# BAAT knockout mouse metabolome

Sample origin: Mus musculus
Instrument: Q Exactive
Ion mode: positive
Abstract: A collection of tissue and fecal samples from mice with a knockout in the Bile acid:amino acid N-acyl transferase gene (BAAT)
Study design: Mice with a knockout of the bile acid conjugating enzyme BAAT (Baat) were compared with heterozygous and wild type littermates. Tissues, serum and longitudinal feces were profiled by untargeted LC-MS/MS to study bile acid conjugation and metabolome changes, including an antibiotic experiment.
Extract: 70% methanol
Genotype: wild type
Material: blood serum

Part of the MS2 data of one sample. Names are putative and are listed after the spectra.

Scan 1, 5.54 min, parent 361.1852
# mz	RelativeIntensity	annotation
55.0544	272	C4H7+
67.0542	211	C5H7+
69.0335	158	C4H5O+
69.0699	175	C5H9+
71.0491	106	C4H7O+
79.0542	86	C6H7+
81.0698	154	C6H9+
83.0855	274	C6H11+
87.0440	174	C4H7O2+
91.0540	133	C7H7+
93.0697	236	C7H9+
95.0854	1000	C7H11+
97.1011	260	C7H13+
109.1010	292	C8H13+
111.0803	72	C7H11O+
115.0390	70	C5H7O3+
119.0854	412	C9H11+
123.0800	154	C8H11O+
125.0960	285	C8H13O+
137.0961	978	C9H13O+
155.1066	726	C9H15O2+
173.0809	251	C8H13O4+ (C9H16O4 lost)
173.1172	388	C9H17O3+ (C8H12O5 lost)
175.0961	77	C8H15O4+ (C9H14O4 lost)
187.0962	229	C9H15O4+ (C8H14O4 lost)
189.1121	188	C9H17O4+ (C8H12O4 lost)
229.1433	800	C12H21O4+ (C5H8O4 lost)
243.1590	278	C13H23O4+ (C4H6O4 lost)
Scan 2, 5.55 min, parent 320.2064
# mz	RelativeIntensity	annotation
55.0544	163	C4H7+
69.0699	561	C5H9+
73.0646	91	C4H9O+
79.0544	47	C6H7+
83.0854	147	C6H11+
91.0691	60
97.0648	161	C6H9O+
97.1010	212	C7H13+
107.0858	61	C8H11+
115.0753	1000	C6H11O2+
125.0598	59	C7H9O2+ (C8H21NO4 lost)
125.0959	230	C8H13O+ (C7H17NO5 lost)
129.0912	59	C7H13O2+ (C8H17NO4 lost)
143.0701	193	C7H11O3+ (C8H19NO3 lost)
143.1064	87	C8H15O2+ (C7H15NO4 lost)
161.0807	139	C7H13O4+ (C8H17NO2 lost)
175.0968	31
189.1116	185	C9H17O4+ (C6H13NO2 lost)
267.1591	32
285.1703	37
303.1809	46	C15H27O6+ (NH3 lost)
Scan 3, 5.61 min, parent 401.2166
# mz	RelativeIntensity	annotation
55.0179	37
55.0544	248	C4H7+
67.0543	224	C5H7+
69.0699	430	C5H9+
79.0541	193	C6H7+
81.0335	35
81.0698	101	C6H9+
83.0855	116	C6H11+
85.0283	748	C4H5O2+
93.0697	67	C7H9+
97.1011	252	C7H13+
99.0440	87	C5H7O2+
107.0854	117	C8H11+
109.1010	68	C8H13+
117.0695	53	C9H9+
125.0961	223	C8H13O+
127.0389	81	C6H7O3+
135.0801	52	C9H11O+
145.0494	1000	C6H9O4+
153.0909	393	C9H13O2+
171.1015	120	C9H15O3+
189.1121	195	C9H17O4+
213.1120	678	C11H17O4+ (C9H16O4 lost)
221.1526	41	C14H21O2+ (C6H12O6 lost)
239.1633	206	C14H23O3+ (C6H10O5 lost)
257.1744	103	C14H25O4+ (C6H8O4 lost)
383.2050	384	C20H31O7+ (H2O lost)
401.2156	446	C20H33O8+ precursor
Scan 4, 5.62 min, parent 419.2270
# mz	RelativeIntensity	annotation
55.0545	460	C4H7+
57.0701	139	C4H9+
67.0542	209	C5H7+
69.0699	896	C5H9+
71.0855	271	C5H11+
79.0542	217	C6H7+
81.0697	117	C6H9+
83.0855	288	C6H11+
85.0283	865	C4H5O2+
85.1010	114	C6H13+
97.1012	552	C7H13+
99.0440	178	C5H7O2+
107.0854	208	C8H11+
109.1009	79	C8H13+
125.0960	510	C8H13O+
127.0387	93	C6H7O3+
135.0803	82	C9H11O+
145.0493	1000	C6H9O4+
149.0233	266	C8H5O3+
153.0908	474	C9H13O2+
171.1003	107
189.1120	441	C9H17O4+
213.1120	734	C11H17O4+
231.1222	87	C11H19O5+ (C9H16O4 lost)
239.1636	302	C14H23O3+ (C6H12O6 lost)
257.1744	875	C14H25O4+ (C6H10O5 lost)
383.2057	553	C20H31O7+ (2 H2O lost)
401.2161	927	C20H33O8+ (H2O lost)
Scan 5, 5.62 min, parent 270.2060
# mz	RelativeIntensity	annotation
55.0545	190	C4H7+
79.0541	106	C6H7+ (C9H21NO3 lost)
83.0854	265	C6H11+ (C9H17NO3 lost)
97.1014	77	C7H13+ (C8H15NO3 lost)
100.1119	189	C6H14N+ (C9H14O3 lost)
107.0853	123	C8H11+ (C7H17NO3 lost)
124.1120	291	C8H14N+ (C7H14O3 lost)
125.0965	80	C8H13O+ (C7H15NO2 lost)
135.0808	46	C9H11O+ (C6H17NO2 lost)
152.1075	94	C9H14NO+ (C6H14O2 lost)
170.1174	1000	C9H16NO2+ (C6H12O lost)
252.1952	449	C15H26NO2+ (H2O lost)
252.2185	35
270.2055	195	C15H28NO3+ precursor
Scan 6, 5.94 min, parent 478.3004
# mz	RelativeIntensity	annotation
55.0544	116	C4H7+
67.0543	54	C5H7+
69.0698	231	C5H9+
79.0540	42	C6H7+
81.0700	64	C6H9+
83.0852	75	C6H11+
95.0854	78	C7H11+
97.0643	37
97.1011	184	C7H13+
105.0702	63	C8H9+
107.0859	36
123.0801	306	C8H11O+
125.0960	214	C8H13O+
141.0909	42	C8H13O2+
151.0754	177	C9H11O2+
169.0855	72	C9H13O3+
171.1017	34
180.8662	36
187.0964	131	C9H15O4+
189.1115	199	C9H17O4+
257.1741	1000	C14H25O4+
273.1702	42	C14H25O5+
425.2537	296	C23H37O7+ (2 H2O + NH3 lost)
443.2609	45
Scan 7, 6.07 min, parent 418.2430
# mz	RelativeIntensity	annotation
55.0545	194	C4H7+
57.0336	93	C3H5O+
67.0544	60	C5H7+
69.0699	634	C5H9+
79.0542	89	C6H7+
81.0330	64	C5H5O+
81.0697	55	C6H9+
83.0856	177	C6H11+
93.0700	77	C7H9+
97.1010	362	C7H13+
99.0440	252	C5H7O2+
107.0851	71	C8H11+
125.0959	340	C8H13O+
127.0389	133	C6H7O3+
134.9897	60
137.8640	58
145.0493	106	C6H9O4+
189.1119	218	C9H17O4+
213.1118	449	C11H17O4+
246.2382	50
257.1746	1000	C14H25O4+ (C6H11NO4 lost)
262.9907	57
383.2052	539	C20H31O7+ (H2O + NH3 lost)
Scan 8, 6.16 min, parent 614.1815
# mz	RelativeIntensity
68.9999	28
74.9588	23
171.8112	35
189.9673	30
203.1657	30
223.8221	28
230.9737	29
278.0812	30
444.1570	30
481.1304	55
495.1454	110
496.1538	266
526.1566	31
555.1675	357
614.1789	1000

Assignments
1 (361.1852): Tentative composition C17H29O8+.
2 (320.2064): Composition C15H30NO6+; not identified further. Confidence 1.00.
3 (401.2166): Tentative composition C20H33O8+. Confidence 0.69. May be an in-source fragment of 4.
4 (419.2270): Composition C20H35O9+; not identified further. This ion alone may not settle the call.
5 (270.2060): Ion C15H28NO3+, likely [M+H]+ of C15H27NO3; structure open.
6 (478.3004): Ion C23H44NO9+, likely [M+NH4]+ of C23H40O9; structure open. Confidence 0.99.
7 (418.2430): Ion C20H36NO8+, likely [M+NH4]+ of C20H32O8; structure open.
8 (614.1815): Unassigned.
